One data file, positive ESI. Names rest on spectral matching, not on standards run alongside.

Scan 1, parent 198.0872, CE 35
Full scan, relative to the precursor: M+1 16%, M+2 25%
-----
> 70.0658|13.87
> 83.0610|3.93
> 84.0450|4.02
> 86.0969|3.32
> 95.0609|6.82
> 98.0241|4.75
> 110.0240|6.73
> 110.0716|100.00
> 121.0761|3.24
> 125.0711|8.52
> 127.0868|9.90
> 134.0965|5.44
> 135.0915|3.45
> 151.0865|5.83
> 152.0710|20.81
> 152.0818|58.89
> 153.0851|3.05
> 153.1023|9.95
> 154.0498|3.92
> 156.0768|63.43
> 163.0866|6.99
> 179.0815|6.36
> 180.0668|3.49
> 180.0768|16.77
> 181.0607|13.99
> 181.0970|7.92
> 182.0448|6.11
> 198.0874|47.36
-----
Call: Tentative: N-Acetylhistidine (C8H11N3O3, [M+H]+), CC(=O)NC(Cc1cnc[nH]1)C(=O)O, or a close isomer. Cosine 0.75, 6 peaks. Elutes at 4.3 min.
Peak formulas, by exact mass: 95.0609: C5H7N2+; 110.0716: C5H8N3+ loss of C3H4O3; 152.0818: C7H10N3O+ loss of CH2O2; 156.0768: C6H10N3O2+ loss of C2H2O; 180.0768: C8H10N3O2+ loss of H2O; 198.0874: precursor

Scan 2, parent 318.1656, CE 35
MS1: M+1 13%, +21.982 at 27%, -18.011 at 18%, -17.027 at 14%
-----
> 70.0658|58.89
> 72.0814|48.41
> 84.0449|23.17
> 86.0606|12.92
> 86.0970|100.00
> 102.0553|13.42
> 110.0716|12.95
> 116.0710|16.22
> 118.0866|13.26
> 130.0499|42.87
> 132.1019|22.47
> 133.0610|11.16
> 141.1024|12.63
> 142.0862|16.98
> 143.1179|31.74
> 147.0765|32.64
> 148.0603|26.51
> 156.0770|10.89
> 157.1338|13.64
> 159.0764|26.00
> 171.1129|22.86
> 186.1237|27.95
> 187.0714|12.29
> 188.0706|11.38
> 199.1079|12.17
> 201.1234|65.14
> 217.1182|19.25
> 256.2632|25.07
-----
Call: Ion C13H24N3O6+, likely [M+H]+ of C13H23N3O6; structure open. (p = 0.99). Elutes at 4.3 min.
Possible structures for C13H23N3O6 [M+H]+ (probability): 0.07 Gly-Leu-Glu, CC(C)CC(NC(=O)CN)C(=O)NC(CCC(=O)O)C(=O)O; 0.04 Leu-Gly-Glu, CC(C)CC(N)C(=O)NCC(=O)NC(CCC(=O)O)C(=O)O; 0.03 Gly-Ile-Glu, CCC(C)C(NC(=O)CN)C(=O)NC(CCC(=O)O)C(=O)O; 0.86 none of these
Peak formulas, by exact mass: 70.0658: C4H8N+; 72.0814: C4H10N+; 84.0449: C4H6NO+; 86.0606: C4H8NO+; 86.0970: C5H12N+; 102.0553: C4H8NO2+; 110.0716: C5H8N3+; 116.0710: C5H10NO2+; 118.0866: C5H12NO2+; 130.0499: C5H8NO3+; 132.1019: C6H14NO2+; 133.0610: C4H9N2O3+; 141.1024: C7H13N2O+; 142.0862: C7H12NO2+; 143.1179: C7H15N2O+; 147.0765: C5H11N2O3+; 148.0603: C5H10NO4+; 156.0770: C6H10N3O2+; 157.1338: C8H17N2O+; 159.0764: C6H11N2O3+; 171.1129: C8H15N2O2+; 186.1237: C8H16N3O2+; 187.0714: C7H11N2O4+; 188.0706: C11H10NO2+; 199.1079: C9H15N2O3+; 201.1234: C9H17N2O3+; 217.1182: C9H17N2O4+

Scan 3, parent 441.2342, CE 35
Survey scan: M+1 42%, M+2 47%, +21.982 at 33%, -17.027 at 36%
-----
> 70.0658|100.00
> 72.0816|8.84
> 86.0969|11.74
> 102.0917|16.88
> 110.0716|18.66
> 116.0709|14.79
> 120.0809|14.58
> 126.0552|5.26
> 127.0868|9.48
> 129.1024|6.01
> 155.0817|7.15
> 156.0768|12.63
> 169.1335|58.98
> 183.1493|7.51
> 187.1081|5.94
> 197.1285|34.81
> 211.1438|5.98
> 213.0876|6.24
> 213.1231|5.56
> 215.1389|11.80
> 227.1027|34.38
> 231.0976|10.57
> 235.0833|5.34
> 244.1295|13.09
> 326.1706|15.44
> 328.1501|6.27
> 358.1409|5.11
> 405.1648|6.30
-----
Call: Ion C20H33N4O7+, likely [M+H]+ of C20H32N4O7; structure open. (p = 0.94). Elutes at 4.3 min.
Possible structures for C20H32N4O7 [M+H]+ (probability): 0.11 CC(C)C(NC(=O)C1CCCN1)C(=O)NC(CCC(=O)O)C(=O)N1CCCC1C(=O)O (in silico); 0.89 none of these
Peak formulas, by exact mass: 70.0658: C4H8N+; 72.0816: C4H10N+; 86.0969: C5H12N+; 102.0917: C5H12NO+; 110.0716: C5H8N3+; 116.0709: C5H10NO2+; 120.0809: C8H10N+; 126.0552: C6H8NO2+; 127.0868: C6H11N2O+; 129.1024: C6H13N2O+; 155.0817: C7H11N2O2+; 156.0768: C6H10N3O2+; 169.1335: C9H17N2O+; 183.1493: C10H19N2O+; 187.1081: C8H15N2O3+; 197.1285: C10H17N2O2+; 211.1438: C11H19N2O2+; 213.0876: C9H13N2O4+; 213.1231: C10H17N2O3+; 215.1389: C10H19N2O3+; 227.1027: C10H15N2O4+; 231.0976: C9H15N2O5+; 235.0833: C10H11N4O3+; 244.1295: C10H18N3O4+; 328.1501: C14H22N3O6+

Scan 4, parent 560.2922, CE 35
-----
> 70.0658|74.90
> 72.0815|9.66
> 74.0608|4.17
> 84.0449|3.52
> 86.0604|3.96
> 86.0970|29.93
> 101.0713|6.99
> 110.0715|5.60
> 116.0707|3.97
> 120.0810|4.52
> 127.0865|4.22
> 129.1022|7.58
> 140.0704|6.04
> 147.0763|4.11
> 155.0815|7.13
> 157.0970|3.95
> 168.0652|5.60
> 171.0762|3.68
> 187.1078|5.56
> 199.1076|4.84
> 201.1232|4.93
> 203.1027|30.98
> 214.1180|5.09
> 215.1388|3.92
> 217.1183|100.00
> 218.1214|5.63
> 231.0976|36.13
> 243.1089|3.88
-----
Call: Ion C24H42N5O10+, likely [M+H]+ of C24H41N5O10; structure open. (p = 0.95). Elutes at 4.3 min.
Possible structures for C24H41N5O10 [M+H]+ (probability): 0.20 CCC(C)C(NC(=O)C(CCC(=O)O)NC(=O)C(N)C(C)O)C(=O)N1CCCC1C(=O)NC(C(=O)O)C(C)O (in silico); 0.80 none of these
Peak formulas, by exact mass: 70.0658: C4H8N+; 72.0815: C4H10N+; 74.0608: C3H8NO+; 86.0970: C5H12N+; 101.0713: C4H9N2O+; 110.0715: C5H8N3+; 120.0810: C8H10N+; 127.0865: C6H11N2O+; 129.1022: C6H13N2O+; 140.0704: C7H10NO2+; 147.0763: C5H11N2O3+; 155.0815: C7H11N2O2+; 168.0652: C8H10NO3+; 187.1078: C8H15N2O3+; 199.1076: C9H15N2O3+; 201.1232: C9H17N2O3+; 203.1027: C8H15N2O4+; 217.1183: C9H17N2O4+; 231.0976: C9H15N2O5+

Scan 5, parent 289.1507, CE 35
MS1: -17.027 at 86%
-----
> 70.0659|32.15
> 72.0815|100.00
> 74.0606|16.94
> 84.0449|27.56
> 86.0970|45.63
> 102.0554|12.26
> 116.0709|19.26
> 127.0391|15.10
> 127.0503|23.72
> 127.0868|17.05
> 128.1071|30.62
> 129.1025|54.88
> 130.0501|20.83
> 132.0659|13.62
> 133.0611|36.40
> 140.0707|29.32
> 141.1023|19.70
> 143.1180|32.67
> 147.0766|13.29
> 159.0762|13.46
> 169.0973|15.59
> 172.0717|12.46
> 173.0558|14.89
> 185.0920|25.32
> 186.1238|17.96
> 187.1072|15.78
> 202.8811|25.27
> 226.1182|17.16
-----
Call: Ion C11H21N4O5+, likely [M+H]+ of C11H20N4O5; structure open. (p = 0.98). Elutes at 4.3 min.
Peak formulas, by exact mass: 70.0659: C4H8N+; 72.0815: C4H10N+; 74.0606: C3H8NO+; 84.0449: C4H6NO+; 86.0970: C5H12N+; 102.0554: C4H8NO2+; 116.0709: C5H10NO2+; 127.0391: C6H7O3+; 127.0503: C5H7N2O2+; 127.0868: C6H11N2O+; 128.1071: C7H14NO+; 129.1025: C6H13N2O+; 130.0501: C5H8NO3+; 132.0659: C5H10NO3+; 133.0611: C4H9N2O3+; 140.0707: C7H10NO2+; 141.1023: C7H13N2O+; 143.1180: C7H15N2O+; 147.0766: C5H11N2O3+; 159.0762: C6H11N2O3+; 169.0973: C8H13N2O2+; 172.0717: C6H10N3O3+; 173.0558: C6H9N2O4+; 185.0920: C8H13N2O3+; 186.1238: C8H16N3O2+; 187.1072: C8H15N2O3+; 226.1182: C10H16N3O3+ loss of CH5NO2

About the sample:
Species: Bacteroides fragilis
Instrument: Thermo Q-Exactive HF
Treatment: 13C-labelled inulin tracer
Method: HILIC-HRMS
Material: microbial cells
Time: 24 h
Strain: ATCC 25285
Study: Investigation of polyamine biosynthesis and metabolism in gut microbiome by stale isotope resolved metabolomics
